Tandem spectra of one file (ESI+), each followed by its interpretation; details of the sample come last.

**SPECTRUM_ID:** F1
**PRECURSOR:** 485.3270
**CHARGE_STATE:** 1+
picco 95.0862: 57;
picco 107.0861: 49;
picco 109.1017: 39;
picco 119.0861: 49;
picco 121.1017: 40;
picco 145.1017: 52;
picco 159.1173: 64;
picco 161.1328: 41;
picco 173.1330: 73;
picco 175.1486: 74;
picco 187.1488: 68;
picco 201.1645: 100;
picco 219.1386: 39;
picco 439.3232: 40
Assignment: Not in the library, but it fragments like ilexgeninA (CC1CCC2(C(=O)O)CCC3(C)C(=CCC4C5(C)CCC(O)C(C)(C(=O)O)C5CCC43C)C2C1(C)O) offset by -18.0106 = -H2O. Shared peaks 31, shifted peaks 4. That gives C30H45O5+. Likely change: water lost: an anhydro form, or an in-source dehydration ion of the same compound. The formula is firmer than the structure. Retention 14.5 min.
Peaks: 95.0862 C7H11+; 107.0861 C8H11+; 109.1017 C8H13+; 119.0861 C9H11+; 121.1017 C9H13+; 145.1017 C11H13+; 159.1173 C12H15+; 161.1328 C12H17+; 173.1330 C13H17+; 175.1486 C13H19+; 187.1488 C14H19+; 201.1645 C15H21+; 219.1386 C14H19O2+; 439.3232 C29H43O3+

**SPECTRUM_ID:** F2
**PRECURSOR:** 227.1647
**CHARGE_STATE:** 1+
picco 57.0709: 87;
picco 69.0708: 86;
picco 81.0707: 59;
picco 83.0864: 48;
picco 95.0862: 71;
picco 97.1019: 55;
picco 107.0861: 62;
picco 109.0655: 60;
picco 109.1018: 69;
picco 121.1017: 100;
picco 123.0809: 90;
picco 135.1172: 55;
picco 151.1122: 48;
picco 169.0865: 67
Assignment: Level 3: related to the [M+H]+ ion of 5-Dodecanolide, CCCCCCCC1CCCC(=O)O1, with +CO (+27.9949 Da). (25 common, 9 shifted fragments) Likely C13H22O3, observed as [M+H]+. Treat the relationship as a lead only. Retention 14.6 min.
Peaks: 57.0709 C4H9+; 69.0708 C5H9+; 81.0707 C6H9+; 83.0864 C6H11+; 95.0862 C7H11+; 97.1019 C7H13+; 107.0861 C8H11+; 109.0655 C7H9O+; 109.1018 C8H13+; 121.1017 C9H13+; 123.0809 C8H11O+; 135.1172 C10H15+; 151.1122 C10H15O+; 169.0865 C9H13O3+

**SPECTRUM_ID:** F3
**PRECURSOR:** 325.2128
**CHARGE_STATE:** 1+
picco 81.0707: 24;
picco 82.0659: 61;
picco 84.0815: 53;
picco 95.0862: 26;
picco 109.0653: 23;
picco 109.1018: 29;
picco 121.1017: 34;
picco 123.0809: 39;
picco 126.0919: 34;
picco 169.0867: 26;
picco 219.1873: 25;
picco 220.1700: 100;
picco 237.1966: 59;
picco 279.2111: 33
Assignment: The ion is C17H29N2O4+. Class: Carboxylic acids and derivatives. (p = 0.94). Retention 14.7 min.
Peaks: 81.0707 C6H9+; 82.0659 C5H8N+; 84.0815 C5H10N+; 95.0862 C7H11+; 109.0653 C7H9O+; 109.1018 C8H13+; 121.1017 C9H13+; 123.0809 C8H11O+; 126.0919 C7H12NO+; 169.0867 C9H13O3+; 219.1873 C14H23N2+; 220.1700 C14H22NO+; 237.1966 C14H25N2O+

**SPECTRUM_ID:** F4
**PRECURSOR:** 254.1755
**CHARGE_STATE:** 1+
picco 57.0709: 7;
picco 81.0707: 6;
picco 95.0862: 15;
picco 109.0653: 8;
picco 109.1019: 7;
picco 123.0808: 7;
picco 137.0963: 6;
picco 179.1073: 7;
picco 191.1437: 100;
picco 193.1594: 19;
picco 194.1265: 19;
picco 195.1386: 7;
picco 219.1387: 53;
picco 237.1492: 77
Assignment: C14H24NO3+; most likely C14H20O3 as [M+NH4]+. No structure assigned. (p = 0.99). Retention 14.6 min.
Peaks: 57.0709 C4H9+; 81.0707 C6H9+; 95.0862 C7H11+; 109.0653 C7H9O+; 109.1019 C8H13+; 123.0808 C8H11O+; 137.0963 C9H13O+; 179.1073 C11H15O2+; 191.1437 C13H19O+; 193.1594 C13H21O+; 195.1386 C12H19O2+; 219.1387 C14H19O2+; 237.1492 C14H21O3+

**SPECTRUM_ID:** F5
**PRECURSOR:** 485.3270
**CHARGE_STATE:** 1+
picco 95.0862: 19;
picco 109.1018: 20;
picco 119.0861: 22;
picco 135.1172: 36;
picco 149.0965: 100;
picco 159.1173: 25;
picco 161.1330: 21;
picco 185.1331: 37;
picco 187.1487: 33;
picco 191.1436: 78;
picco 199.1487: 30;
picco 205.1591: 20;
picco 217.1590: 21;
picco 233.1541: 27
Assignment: C30H45O5+; most likely C30H44O5 as [M+H]+. No structure assigned. Class: Prenol lipids. (p = 0.92). Retention 14.8 min.
Peaks: 95.0862 C7H11+; 109.1018 C8H13+; 119.0861 C9H11+; 135.1172 C10H15+; 149.0965 C10H13O+; 159.1173 C12H15+; 161.1330 C12H17+; 185.1331 C14H17+; 187.1487 C14H19+; 191.1436 C13H19O+; 199.1487 C15H19+; 205.1591 C14H21O+; 217.1590 C15H21O+; 233.1541 C15H21O2+

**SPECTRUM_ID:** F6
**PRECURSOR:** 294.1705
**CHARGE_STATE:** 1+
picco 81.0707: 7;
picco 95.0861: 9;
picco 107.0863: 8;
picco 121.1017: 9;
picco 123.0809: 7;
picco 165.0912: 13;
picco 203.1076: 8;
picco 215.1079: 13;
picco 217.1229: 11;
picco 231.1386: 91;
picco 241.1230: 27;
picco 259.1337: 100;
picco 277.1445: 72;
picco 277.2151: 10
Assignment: C16H24NO4+; most likely C16H20O4 as [M+NH4]+. No structure assigned. (p = 0.98). Retention 14.9 min.
Peaks: 81.0707 C6H9+; 95.0861 C7H11+; 107.0863 C8H11+; 121.1017 C9H13+; 123.0809 C8H11O+; 165.0912 C10H13O2+; 203.1076 C13H15O2+; 215.1079 C14H15O2+; 217.1229 C14H17O2+; 231.1386 C15H19O2+; 241.1230 C16H17O2+; 259.1337 C16H19O3+; 277.1445 C16H21O4+
Chance of each structure for C16H20O4 [M+NH4]+: CC1=C(C)C(=O)C(CCC2(C)CCC(=O)O2)=C(C)C1=O (26%); something else (74%)

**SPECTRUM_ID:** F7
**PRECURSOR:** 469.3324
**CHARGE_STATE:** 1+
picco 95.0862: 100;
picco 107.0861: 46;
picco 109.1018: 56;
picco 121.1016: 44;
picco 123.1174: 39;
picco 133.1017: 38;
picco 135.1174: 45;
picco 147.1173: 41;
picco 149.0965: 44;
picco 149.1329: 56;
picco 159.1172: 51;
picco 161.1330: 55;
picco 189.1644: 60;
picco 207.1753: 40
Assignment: The ion is C30H45O4+. Class: Prenol lipids. (p = 1.00). Retention 14.9 min.
Peaks: 95.0862 C7H11+; 107.0861 C8H11+; 109.1018 C8H13+; 121.1016 C9H13+; 123.1174 C9H15+; 133.1017 C10H13+; 135.1174 C10H15+; 147.1173 C11H15+; 149.0965 C10H13O+; 149.1329 C11H17+; 159.1172 C12H15+; 161.1330 C12H17+; 189.1644 C14H21+; 207.1753 C14H23O+

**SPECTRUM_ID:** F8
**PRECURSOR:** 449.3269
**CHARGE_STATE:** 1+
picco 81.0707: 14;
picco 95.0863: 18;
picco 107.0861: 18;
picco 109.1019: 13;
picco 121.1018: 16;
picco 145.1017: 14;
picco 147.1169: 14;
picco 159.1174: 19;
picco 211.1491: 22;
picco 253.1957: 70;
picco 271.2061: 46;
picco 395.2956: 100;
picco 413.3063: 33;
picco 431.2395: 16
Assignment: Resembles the [M+H-H2O]+ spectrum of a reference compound (CC(CO)C(O)CCC(C)C1CCC2C3C(O)CC4CC(O)CCC4(C)C3CC(O)C12C, m/z 435.3469); the precursor differs by +O -H2. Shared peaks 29, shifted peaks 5. Ion formula C27H45O5+. Treat the relationship as a lead only. Retention 14.5 min.
Peaks: 107.0861 C8H11+; 109.1019 C8H13+; 121.1018 C9H13+; 145.1017 C11H13+; 147.1169 C11H15+; 159.1174 C12H15+; 211.1491 C16H19+; 271.2061 C19H27O+; 395.2956 C27H39O2+; 413.3063 C27H41O3+

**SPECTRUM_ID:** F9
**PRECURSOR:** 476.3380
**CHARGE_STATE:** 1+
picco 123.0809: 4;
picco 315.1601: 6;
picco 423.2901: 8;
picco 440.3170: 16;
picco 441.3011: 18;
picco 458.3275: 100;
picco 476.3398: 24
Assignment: The ion is C28H46NO5+. (p = 0.99). Retention 14.7 min.
Peaks: 123.0809 C8H11O+; 423.2901 C28H39O3+; 440.3170 C28H42NO3+; 441.3011 C28H41O4+; 458.3275 C28H44NO4+; 476.3398 C28H46NO5+ precursor

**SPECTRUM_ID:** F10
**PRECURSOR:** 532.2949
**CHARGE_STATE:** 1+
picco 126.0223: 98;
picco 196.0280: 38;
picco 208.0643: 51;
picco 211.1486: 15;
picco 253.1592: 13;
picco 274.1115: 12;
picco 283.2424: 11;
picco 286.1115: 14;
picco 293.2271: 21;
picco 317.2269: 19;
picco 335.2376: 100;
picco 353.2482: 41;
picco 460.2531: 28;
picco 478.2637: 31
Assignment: C26H46NO8S+; most likely C26H45NO8S as [M+H]+. No structure assigned. Class: Steroids and steroid derivatives. (p = 0.95). Retention 14.8 min.
Peaks: 126.0223 C2H8NO3S+; 196.0280 C5H10NO5S+; 208.0643 C7H14NO4S+; 211.1486 C16H19+; 253.1592 C18H21O+; 274.1115 C12H20NO4S+; 283.2424 C21H31+; 286.1115 C13H20NO4S+; 317.2269 C24H29+; 335.2376 C24H31O+; 353.2482 C24H33O2+; 460.2531 C26H38NO4S+; 478.2637 C26H40NO5S+
Chance of each structure for C26H45NO8S [M+H]+: CC(CCC(=O)NCCS(=O)(=O)O)C1CCC2(O)C3C(O)CC4CC(O)CC(O)C4(C)C3CCC12C (4%); CC(CCC(=O)NCCS(=O)(=O)O)C1CCC2C3C(O)C(O)C4CC(O)CCC4(C)C3CC(O)C12C (in silico) (3%); CC(CCC(=O)NCCS(=O)(=O)O)C1C(O)CC2C3C(O)C(O)C4CC(O)CCC4(C)C3CCC21C (in silico) (3%); something else (90%)

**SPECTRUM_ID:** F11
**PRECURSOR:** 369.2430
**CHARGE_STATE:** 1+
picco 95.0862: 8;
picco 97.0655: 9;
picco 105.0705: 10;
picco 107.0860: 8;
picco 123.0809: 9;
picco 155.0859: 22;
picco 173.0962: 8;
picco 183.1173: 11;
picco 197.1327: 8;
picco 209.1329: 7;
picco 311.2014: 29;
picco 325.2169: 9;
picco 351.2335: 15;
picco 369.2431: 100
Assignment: The ion is C24H33O3+. Possibly formed in the source. (p = 0.98). Retention 14.5 min.
Peaks: 95.0862 C7H11+; 97.0655 C6H9O+; 105.0705 C8H9+; 107.0860 C8H11+; 123.0809 C8H11O+; 155.0859 C12H11+; 173.0962 C12H13O+; 183.1173 C14H15+; 197.1327 C15H17+; 209.1329 C16H17+; 311.2014 C21H27O2+; 325.2169 C22H29O2+; 351.2335 C24H31O2+; 369.2431 C24H33O3+ precursor

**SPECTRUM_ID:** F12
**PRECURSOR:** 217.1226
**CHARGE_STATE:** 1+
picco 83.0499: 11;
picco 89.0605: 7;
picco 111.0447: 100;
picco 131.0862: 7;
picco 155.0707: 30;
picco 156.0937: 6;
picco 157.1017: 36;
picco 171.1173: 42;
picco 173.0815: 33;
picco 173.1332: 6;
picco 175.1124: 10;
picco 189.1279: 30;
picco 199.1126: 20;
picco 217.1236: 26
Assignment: The ion is C14H17O2+. (p = 1.00). Retention 14.8 min.
Peaks: 83.0499 C5H7O+; 111.0447 C6H7O2+; 131.0862 C10H11+; 157.1017 C12H13+; 171.1173 C13H15+; 173.1332 C13H17+; 175.1124 C12H15O+; 189.1279 C13H17O+; 199.1126 C14H15O+; 217.1236 C14H17O2+ precursor

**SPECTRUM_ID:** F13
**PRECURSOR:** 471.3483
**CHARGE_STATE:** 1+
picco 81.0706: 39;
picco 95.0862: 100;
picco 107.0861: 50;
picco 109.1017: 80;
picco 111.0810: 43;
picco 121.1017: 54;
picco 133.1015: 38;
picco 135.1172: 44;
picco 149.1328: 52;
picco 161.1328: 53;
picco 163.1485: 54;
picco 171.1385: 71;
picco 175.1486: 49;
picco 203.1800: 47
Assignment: C30H47O4+; most likely C30H46O4 as [M+H]+. No structure assigned. (p = 0.84). Retention 14.8 min.
Peaks: 81.0706 C6H9+; 95.0862 C7H11+; 107.0861 C8H11+; 109.1017 C8H13+; 111.0810 C7H11O+; 121.1017 C9H13+; 133.1015 C10H13+; 135.1172 C10H15+; 149.1328 C11H17+; 161.1328 C12H17+; 163.1485 C12H19+; 171.1385 C10H19O2+; 175.1486 C13H19+; 203.1800 C15H23+

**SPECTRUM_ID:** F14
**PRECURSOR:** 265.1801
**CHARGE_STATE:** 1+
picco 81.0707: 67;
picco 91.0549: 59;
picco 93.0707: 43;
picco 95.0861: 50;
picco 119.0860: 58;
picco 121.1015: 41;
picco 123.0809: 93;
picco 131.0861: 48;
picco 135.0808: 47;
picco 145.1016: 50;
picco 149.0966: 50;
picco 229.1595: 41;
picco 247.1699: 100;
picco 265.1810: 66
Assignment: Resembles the [M+H-2H2O]+ spectrum of FA 18:2;O3 (m/z 293.2111); the precursor differs by -C2H4. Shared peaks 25, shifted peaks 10. That gives C16H25O3+. The formula is firmer than the structure. Retention 14.9 min.
Peaks: 81.0707 C6H9+; 91.0549 C7H7+; 93.0707 C7H9+; 95.0861 C7H11+; 119.0860 C9H11+; 121.1015 C9H13+; 123.0809 C8H11O+; 131.0861 C10H11+; 135.0808 C9H11O+; 145.1016 C11H13+; 149.0966 C10H13O+; 229.1595 C16H21O+; 247.1699 C16H23O2+; 265.1810 C16H25O3+ precursor

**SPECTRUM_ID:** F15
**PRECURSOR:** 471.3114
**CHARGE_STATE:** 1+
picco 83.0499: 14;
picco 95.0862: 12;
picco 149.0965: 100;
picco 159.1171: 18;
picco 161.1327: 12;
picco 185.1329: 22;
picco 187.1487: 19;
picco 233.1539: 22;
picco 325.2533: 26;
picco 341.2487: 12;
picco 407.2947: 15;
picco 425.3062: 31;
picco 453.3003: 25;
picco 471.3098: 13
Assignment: The ion is C29H43O5+. (p = 0.98). Retention 14.5 min.
Peaks: 83.0499 C5H7O+; 95.0862 C7H11+; 149.0965 C10H13O+; 159.1171 C12H15+; 161.1327 C12H17+; 185.1329 C14H17+; 187.1487 C14H19+; 233.1539 C15H21O2+; 325.2533 C23H33O+; 341.2487 C23H33O2+; 407.2947 C28H39O2+; 425.3062 C28H41O3+; 453.3003 C29H41O4+; 471.3098 C29H43O5+ precursor

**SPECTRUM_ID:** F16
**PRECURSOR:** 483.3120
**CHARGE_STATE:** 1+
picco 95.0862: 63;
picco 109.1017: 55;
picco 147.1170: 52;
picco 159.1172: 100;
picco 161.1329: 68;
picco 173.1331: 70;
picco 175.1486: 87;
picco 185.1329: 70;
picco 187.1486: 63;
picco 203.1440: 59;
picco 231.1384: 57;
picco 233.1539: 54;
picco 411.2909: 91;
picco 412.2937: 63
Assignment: Ion formula probably C30H43O5+. (p = 0.83). Retention 14.9 min.
Peaks: 95.0862 C7H11+; 109.1017 C8H13+; 147.1170 C11H15+; 159.1172 C12H15+; 161.1329 C12H17+; 173.1331 C13H17+; 175.1486 C13H19+; 185.1329 C14H17+; 187.1486 C14H19+; 203.1440 C14H19O+; 231.1384 C15H19O2+; 233.1539 C15H21O2+; 411.2909 C27H39O3+

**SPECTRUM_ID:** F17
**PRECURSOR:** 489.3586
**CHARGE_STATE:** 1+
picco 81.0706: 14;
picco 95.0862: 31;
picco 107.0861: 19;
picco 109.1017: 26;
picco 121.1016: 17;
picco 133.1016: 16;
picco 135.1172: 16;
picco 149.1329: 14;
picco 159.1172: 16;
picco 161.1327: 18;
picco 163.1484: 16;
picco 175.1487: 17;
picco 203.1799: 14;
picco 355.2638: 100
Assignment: The ion is C30H49O5+. (p = 1.00). Retention 14.8 min.
Peaks: 81.0706 C6H9+; 95.0862 C7H11+; 107.0861 C8H11+; 109.1017 C8H13+; 121.1016 C9H13+; 133.1016 C10H13+; 135.1172 C10H15+; 149.1329 C11H17+; 159.1172 C12H15+; 161.1327 C12H17+; 163.1484 C12H19+; 175.1487 C13H19+; 203.1799 C15H23+; 355.2638 C24H35O2+

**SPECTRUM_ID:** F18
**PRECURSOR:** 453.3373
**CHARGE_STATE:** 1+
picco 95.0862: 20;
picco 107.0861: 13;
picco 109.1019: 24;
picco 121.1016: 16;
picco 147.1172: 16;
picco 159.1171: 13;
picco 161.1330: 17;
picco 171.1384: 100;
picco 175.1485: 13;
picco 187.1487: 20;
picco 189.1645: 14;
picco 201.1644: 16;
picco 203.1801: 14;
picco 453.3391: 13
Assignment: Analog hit: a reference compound | CC(=CCCC(C)C1CCC2(C)C3=CCC4C(C)(C)C(=O)CCC4(C)C3CCC12C)C(=O)O | [M+H]+ | delta -2.0157 | -H2. 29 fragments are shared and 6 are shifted. Ion C30H45O3+, neutral C30H44O3. The scaffold is a hypothesis. Retention 14.8 min.
Peaks: 95.0862 C7H11+; 107.0861 C8H11+; 109.1019 C8H13+; 121.1016 C9H13+; 147.1172 C11H15+; 159.1171 C12H15+; 161.1330 C12H17+; 175.1485 C13H19+; 187.1487 C14H19+; 189.1645 C14H21+; 201.1644 C15H21+; 203.1801 C15H23+; 453.3391 C30H45O3+ precursor

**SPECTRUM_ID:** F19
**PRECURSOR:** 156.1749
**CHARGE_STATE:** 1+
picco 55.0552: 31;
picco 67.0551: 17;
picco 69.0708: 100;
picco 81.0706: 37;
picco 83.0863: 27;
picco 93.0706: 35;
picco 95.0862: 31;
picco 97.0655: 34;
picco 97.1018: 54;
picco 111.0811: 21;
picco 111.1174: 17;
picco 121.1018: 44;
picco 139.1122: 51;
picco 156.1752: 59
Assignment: The ion is C10H22N+. (p = 1.00). Retention 14.7 min.
Peaks: 55.0552 C4H7+; 67.0551 C5H7+; 69.0708 C5H9+; 81.0706 C6H9+; 83.0863 C6H11+; 97.1018 C7H13+; 111.1174 C8H15+; 156.1752 C10H22N+ precursor

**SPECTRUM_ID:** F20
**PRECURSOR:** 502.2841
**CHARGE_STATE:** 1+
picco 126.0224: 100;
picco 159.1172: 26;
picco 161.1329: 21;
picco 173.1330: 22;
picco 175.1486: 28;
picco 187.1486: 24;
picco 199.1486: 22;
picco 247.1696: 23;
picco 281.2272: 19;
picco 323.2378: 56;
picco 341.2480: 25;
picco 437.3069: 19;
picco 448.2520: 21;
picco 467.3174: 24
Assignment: C25H44NO7S+; most likely C25H43NO7S as [M+H]+. No structure assigned. (p = 0.94). Retention 14.7 min.
Peaks: 126.0224 C2H8NO3S+; 159.1172 C12H15+; 161.1329 C12H17+; 173.1330 C13H17+; 175.1486 C13H19+; 187.1486 C14H19+; 199.1486 C15H19+; 247.1696 C16H23O2+; 323.2378 C23H31O+; 341.2480 C23H33O2+; 448.2520 C25H38NO4S+
Chance of each structure for C25H43NO7S [M+H]+: CC(CC(=O)NCCS(=O)(=O)O)C1CCC2C3C(O)C(O)C4CC(O)CCC4(C)C3CCC12C (in silico) (13%); CC(CC(=O)NCCS(=O)(=O)O)C1CCC2C3C(O)CC4CC(O)CCC4(C)C3CC(O)C12C (4%); something else (83%)

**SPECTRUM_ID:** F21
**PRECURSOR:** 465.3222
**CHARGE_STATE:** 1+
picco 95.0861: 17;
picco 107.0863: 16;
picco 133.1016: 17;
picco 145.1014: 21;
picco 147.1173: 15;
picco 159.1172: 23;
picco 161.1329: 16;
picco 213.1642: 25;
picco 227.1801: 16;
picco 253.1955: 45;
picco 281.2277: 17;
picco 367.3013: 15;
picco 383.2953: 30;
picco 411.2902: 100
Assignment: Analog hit: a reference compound | CC(CCC(O)CCO)C1CCC2C3C(O)CC4CC(O)CCC4(C)C3CC(O)C12C | [M+H-H2O]+ | delta +43.9898 | +CO2. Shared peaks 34, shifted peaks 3. Ion formula C27H45O6+. Probably a carboxyl group added; the site is not known. The formula is firmer than the structure. Retention 14.9 min.
Peaks: 95.0861 C7H11+; 107.0863 C8H11+; 133.1016 C10H13+; 145.1014 C11H13+; 147.1173 C11H15+; 159.1172 C12H15+; 161.1329 C12H17+; 213.1642 C16H21+; 227.1801 C17H23+; 253.1955 C19H25+; 367.3013 C26H39O+; 411.2902 C27H39O3+

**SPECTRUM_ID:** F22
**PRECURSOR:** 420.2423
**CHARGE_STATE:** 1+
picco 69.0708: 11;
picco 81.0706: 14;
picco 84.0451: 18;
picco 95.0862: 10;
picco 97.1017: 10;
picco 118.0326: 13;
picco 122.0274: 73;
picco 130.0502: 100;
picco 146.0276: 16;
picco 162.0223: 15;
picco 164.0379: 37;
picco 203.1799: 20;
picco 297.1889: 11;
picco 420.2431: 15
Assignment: C20H38NO6S+; most likely C20H37NO6S as [M+H]+. No structure assigned. Class: Carboxylic acids and derivatives. (p = 0.96). Retention 14.8 min.
Peaks: 69.0708 C5H9+; 81.0706 C6H9+; 84.0451 C4H6NO+; 95.0862 C7H11+; 97.1017 C7H13+; 118.0326 C4H8NOS+; 122.0274 C3H8NO2S+; 130.0502 C5H8NO3+; 146.0276 C5H8NO2S+; 162.0223 C5H8NO3S+; 164.0379 C5H10NO3S+; 203.1799 C15H23+; 297.1889 C17H29O2S+; 420.2431 C20H38NO6S+ precursor

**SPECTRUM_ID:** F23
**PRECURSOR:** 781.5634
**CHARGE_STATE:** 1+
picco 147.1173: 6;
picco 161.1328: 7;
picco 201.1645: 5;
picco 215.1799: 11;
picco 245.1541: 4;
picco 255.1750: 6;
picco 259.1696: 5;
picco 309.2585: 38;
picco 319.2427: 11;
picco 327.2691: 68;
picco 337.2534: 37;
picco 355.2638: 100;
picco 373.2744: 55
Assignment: The ion is C48H77O8+. Class: Steroids and steroid derivatives. (p = 1.00). Retention 14.7 min.
Peaks: 147.1173 C11H15+; 161.1328 C12H17+; 201.1645 C15H21+; 215.1799 C16H23+; 245.1541 C16H21O2+; 255.1750 C18H23O+; 259.1696 C17H23O2+; 309.2585 C23H33+; 319.2427 C24H31+; 327.2691 C23H35O+; 337.2534 C24H33O+; 355.2638 C24H35O2+; 373.2744 C24H37O3+

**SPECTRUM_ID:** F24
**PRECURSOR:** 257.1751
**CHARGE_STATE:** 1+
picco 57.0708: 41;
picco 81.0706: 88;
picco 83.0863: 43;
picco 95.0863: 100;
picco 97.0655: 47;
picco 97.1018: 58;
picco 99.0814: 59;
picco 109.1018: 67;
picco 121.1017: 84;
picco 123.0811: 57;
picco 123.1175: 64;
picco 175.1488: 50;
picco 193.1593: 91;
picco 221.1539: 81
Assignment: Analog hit: Dodecanedioic acid | O=C(O)CCCCCCCCCCC(=O)O | [M+H]+ | delta +26.0157 | +C2H2. 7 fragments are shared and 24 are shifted. So [M+H]+ of C14H24O4. The formula is firmer than the structure. Retention 14.6 min.
Peaks: 57.0708 C4H9+; 81.0706 C6H9+; 83.0863 C6H11+; 95.0863 C7H11+; 97.0655 C6H9O+; 97.1018 C7H13+; 99.0814 C6H11O+; 109.1018 C8H13+; 121.1017 C9H13+; 123.0811 C8H11O+; 123.1175 C9H15+; 175.1488 C13H19+; 193.1593 C13H21O+; 221.1539 C14H21O2+

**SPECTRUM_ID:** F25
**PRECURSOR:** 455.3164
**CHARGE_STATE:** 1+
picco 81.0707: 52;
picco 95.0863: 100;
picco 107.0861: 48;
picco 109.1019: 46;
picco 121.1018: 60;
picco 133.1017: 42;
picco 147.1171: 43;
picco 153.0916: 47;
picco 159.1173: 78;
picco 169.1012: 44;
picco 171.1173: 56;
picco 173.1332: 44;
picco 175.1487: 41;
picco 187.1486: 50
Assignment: The ion is C29H43O4+. (p = 1.00). Retention 14.5 min.
Peaks: 81.0707 C6H9+; 95.0863 C7H11+; 107.0861 C8H11+; 109.1019 C8H13+; 121.1018 C9H13+; 133.1017 C10H13+; 147.1171 C11H15+; 153.0916 C9H13O2+; 159.1173 C12H15+; 169.1012 C13H13+; 171.1173 C13H15+; 173.1332 C13H17+; 175.1487 C13H19+; 187.1486 C14H19+

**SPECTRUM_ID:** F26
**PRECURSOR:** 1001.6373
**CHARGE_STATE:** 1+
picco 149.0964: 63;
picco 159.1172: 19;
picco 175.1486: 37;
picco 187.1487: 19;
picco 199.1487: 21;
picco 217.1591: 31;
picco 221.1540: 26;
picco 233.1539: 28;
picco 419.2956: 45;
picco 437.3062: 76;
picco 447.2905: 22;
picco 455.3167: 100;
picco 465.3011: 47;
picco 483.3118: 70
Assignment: The ion is C60H89O12+. Another ion of the same compound would help confirm this. (p = 0.95). Retention 14.9 min.
Peaks: 149.0964 C10H13O+; 159.1172 C12H15+; 175.1486 C13H19+; 187.1487 C14H19+; 199.1487 C15H19+; 217.1591 C15H21O+; 221.1540 C14H21O2+; 233.1539 C15H21O2+; 419.2956 C29H39O2+; 437.3062 C29H41O3+; 447.2905 C30H39O3+; 455.3167 C29H43O4+; 465.3011 C30H41O4+; 483.3118 C30H43O5+

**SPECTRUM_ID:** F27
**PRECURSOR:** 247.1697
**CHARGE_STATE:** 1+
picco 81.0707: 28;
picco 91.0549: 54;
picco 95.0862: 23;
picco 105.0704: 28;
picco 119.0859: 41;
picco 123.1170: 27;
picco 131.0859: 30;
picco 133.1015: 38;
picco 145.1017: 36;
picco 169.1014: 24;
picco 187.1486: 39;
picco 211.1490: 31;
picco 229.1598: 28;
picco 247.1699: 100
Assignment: The ion is C16H23O2+. Possibly formed in the source. (p = 1.00). Retention 15.0 min.
Peaks: 81.0707 C6H9+; 91.0549 C7H7+; 95.0862 C7H11+; 105.0704 C8H9+; 119.0859 C9H11+; 123.1170 C9H15+; 131.0859 C10H11+; 133.1015 C10H13+; 145.1017 C11H13+; 169.1014 C13H13+; 187.1486 C14H19+; 211.1490 C16H19+; 229.1598 C16H21O+; 247.1699 C16H23O2+ precursor

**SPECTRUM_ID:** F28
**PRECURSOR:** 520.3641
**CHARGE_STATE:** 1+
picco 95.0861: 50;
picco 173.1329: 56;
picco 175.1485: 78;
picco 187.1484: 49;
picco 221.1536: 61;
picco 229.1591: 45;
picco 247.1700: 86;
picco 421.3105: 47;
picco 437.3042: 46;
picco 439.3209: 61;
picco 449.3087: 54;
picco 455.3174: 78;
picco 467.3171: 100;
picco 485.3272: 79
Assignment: The ion is C30H50NO6+. Class: Prenol lipids. (p = 1.00). Retention 14.7 min.
Peaks: 95.0861 C7H11+; 173.1329 C13H17+; 175.1485 C13H19+; 187.1484 C14H19+; 221.1536 C14H21O2+; 229.1591 C16H21O+; 247.1700 C16H23O2+; 421.3105 C29H41O2+; 439.3209 C29H43O3+; 449.3087 C30H41O3+; 455.3174 C29H43O4+; 467.3171 C30H43O4+; 485.3272 C30H45O5+

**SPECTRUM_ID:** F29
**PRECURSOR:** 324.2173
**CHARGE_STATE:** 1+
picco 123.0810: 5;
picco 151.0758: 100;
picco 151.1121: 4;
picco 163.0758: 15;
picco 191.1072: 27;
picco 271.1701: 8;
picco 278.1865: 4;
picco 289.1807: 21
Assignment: C18H30NO4+; most likely C18H26O4 as [M+NH4]+. No structure assigned. (p = 0.99). Retention 14.8 min.
Peaks: 123.0810 C8H11O+; 151.0758 C9H11O2+; 151.1121 C10H15O+; 163.0758 C10H11O2+; 191.1072 C12H15O2+; 271.1701 C18H23O2+; 289.1807 C18H25O3+
Chance of each structure for C18H26O4 [M+NH4]+: 5'-Carboxy-gamma-chromanol, Cc1c(O)cc2c(c1C)OC(C)(CCCC(C)C(=O)O)CC2 (49%); something else (51%)

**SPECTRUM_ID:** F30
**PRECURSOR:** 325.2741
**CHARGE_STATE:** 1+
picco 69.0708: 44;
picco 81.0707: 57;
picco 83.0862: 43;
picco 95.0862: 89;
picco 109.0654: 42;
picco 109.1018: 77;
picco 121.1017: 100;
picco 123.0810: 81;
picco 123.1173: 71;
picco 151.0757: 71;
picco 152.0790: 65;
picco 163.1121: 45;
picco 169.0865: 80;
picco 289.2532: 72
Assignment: The ion is C20H37O3+. (p = 1.00). Retention 14.9 min.
Peaks: 69.0708 C5H9+; 81.0707 C6H9+; 83.0862 C6H11+; 95.0862 C7H11+; 109.0654 C7H9O+; 109.1018 C8H13+; 121.1017 C9H13+; 123.0810 C8H11O+; 123.1173 C9H15+; 151.0757 C9H11O2+; 163.1121 C11H15O+; 169.0865 C9H13O3+; 289.2532 C20H33O+

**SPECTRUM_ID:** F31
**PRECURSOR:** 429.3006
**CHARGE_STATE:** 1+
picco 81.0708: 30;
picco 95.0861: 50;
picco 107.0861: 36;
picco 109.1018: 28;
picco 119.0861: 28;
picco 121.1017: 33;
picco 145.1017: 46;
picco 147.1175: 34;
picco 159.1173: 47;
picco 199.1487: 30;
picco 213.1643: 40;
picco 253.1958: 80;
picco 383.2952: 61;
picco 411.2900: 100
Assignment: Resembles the [M+H-2H2O]+ spectrum of a known compound (COC(=O)C(CO)CCCC(C)C1CCC2C3C(O)CC4CC(O)CCC4(C)C3CC(O)C12C, m/z 445.3312); the precursor differs by -CH4. (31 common, 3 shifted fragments) That gives C27H41O4+. The scaffold is a hypothesis. Retention 14.9 min.
Peaks: 95.0861 C7H11+; 107.0861 C8H11+; 109.1018 C8H13+; 119.0861 C9H11+; 121.1017 C9H13+; 145.1017 C11H13+; 147.1175 C11H15+; 159.1173 C12H15+; 199.1487 C15H19+; 213.1643 C16H21+; 253.1958 C19H25+; 411.2900 C27H39O3+

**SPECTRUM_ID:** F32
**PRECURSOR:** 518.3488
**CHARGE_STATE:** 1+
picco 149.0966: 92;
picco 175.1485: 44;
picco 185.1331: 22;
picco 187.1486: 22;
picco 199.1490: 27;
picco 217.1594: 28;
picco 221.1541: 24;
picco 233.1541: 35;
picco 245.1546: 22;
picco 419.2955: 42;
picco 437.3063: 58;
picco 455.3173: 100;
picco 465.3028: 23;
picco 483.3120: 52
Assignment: C30H48NO6+; most likely C30H44O6 as [M+NH4]+. No structure assigned. (p = 0.95). Retention 14.9 min.
Peaks: 149.0966 C10H13O+; 175.1485 C13H19+; 185.1331 C14H17+; 187.1486 C14H19+; 199.1490 C15H19+; 217.1594 C15H21O+; 221.1541 C14H21O2+; 233.1541 C15H21O2+; 245.1546 C16H21O2+; 419.2955 C29H39O2+; 437.3063 C29H41O3+; 455.3173 C29H43O4+; 465.3028 C30H41O4+; 483.3120 C30H43O5+

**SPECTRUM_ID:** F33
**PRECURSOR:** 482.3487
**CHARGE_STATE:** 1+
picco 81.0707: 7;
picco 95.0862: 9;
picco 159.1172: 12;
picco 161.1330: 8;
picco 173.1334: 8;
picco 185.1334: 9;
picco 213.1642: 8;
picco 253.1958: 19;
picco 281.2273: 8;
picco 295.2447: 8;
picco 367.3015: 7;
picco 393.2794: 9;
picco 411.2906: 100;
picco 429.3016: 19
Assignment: Level 3: related to the [M+NH4]+ ion of trihydroxycholestanoic acid, CC(CCCC(C)C1CCC2C3C(O)CC4CC(O)CCC4(C)C3CC(O)C12C)C(=O)O, with +O -H2 (+13.9793 Da). (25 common, 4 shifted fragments) Ion C27H48NO6+, neutral C27H44O6. Likely change: CH2 oxidized to a carbonyl. Treat the relationship as a lead only. Retention 14.9 min.
Peaks: 81.0707 C6H9+; 95.0862 C7H11+; 159.1172 C12H15+; 161.1330 C12H17+; 173.1334 C13H17+; 185.1334 C14H17+; 213.1642 C16H21+; 253.1958 C19H25+; 393.2794 C27H37O2+; 411.2906 C27H39O3+; 429.3016 C27H41O4+

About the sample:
Source: Mus musculus
Instrument: Q-Exactive
Study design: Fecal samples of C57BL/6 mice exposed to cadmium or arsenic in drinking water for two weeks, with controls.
Material: feces
Method: nanoLC Q-Exactive positive DDA
Strain: C57BL/6
Medium: drinking water
Time: 2 weeks exposure
Title: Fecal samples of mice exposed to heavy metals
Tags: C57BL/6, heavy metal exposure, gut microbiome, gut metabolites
